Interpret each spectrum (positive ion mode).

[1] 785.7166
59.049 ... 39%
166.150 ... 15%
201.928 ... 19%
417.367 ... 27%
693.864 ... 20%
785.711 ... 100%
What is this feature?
Not annotated.

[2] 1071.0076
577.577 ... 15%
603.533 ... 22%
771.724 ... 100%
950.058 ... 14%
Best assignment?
C69H132NO6+; most likely C69H128O6 as [M+NH4]+. No structure assigned.
Peak formulas, by exact mass: 603.533 C39H71O4+; 771.724 C51H95O4+

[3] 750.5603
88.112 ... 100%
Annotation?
No annotation.

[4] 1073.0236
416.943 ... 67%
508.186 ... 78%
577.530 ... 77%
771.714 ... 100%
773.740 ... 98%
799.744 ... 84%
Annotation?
The ion is C69H134NO6+. Class: Glycerolipids.
Peak formulas, by exact mass: 771.714 C50H93NO4+•; 773.740 C51H97O4+; 799.744 C52H97NO4+•

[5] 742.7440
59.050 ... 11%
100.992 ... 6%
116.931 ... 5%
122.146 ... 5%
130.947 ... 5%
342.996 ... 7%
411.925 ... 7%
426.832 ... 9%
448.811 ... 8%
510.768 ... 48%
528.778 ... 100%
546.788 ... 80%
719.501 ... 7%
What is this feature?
Unknown.

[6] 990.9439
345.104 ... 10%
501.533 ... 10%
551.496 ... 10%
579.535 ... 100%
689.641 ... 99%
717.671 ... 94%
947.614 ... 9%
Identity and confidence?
Not annotated.

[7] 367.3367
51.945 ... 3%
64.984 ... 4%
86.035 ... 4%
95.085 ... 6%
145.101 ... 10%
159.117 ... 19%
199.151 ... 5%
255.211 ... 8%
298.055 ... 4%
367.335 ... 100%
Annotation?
The ion is C27H43+.
Peak formulas, by exact mass: 95.085 C7H11+; 145.101 C11H13+; 159.117 C12H15+; 255.211 C19H27+; 367.335 precursor

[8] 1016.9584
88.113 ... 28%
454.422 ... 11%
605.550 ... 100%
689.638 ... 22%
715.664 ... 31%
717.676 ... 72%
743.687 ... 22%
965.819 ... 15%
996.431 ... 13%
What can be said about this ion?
The ion is C65H126NO6+.
Peak formulas, by exact mass: 605.550 C39H73O4+; 715.664 C47H87O4+; 717.676 C47H89O4+

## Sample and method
Sample origin: Homo sapiens
Mass spectrometer: Thermo Q Exactive Orbitrap
Genotype: THEM6 knockout 2 (CRISPR)
Material: prostate cancer cells
Strain: 22Rv1
Extract: butanol-methanol 1:1
Sample: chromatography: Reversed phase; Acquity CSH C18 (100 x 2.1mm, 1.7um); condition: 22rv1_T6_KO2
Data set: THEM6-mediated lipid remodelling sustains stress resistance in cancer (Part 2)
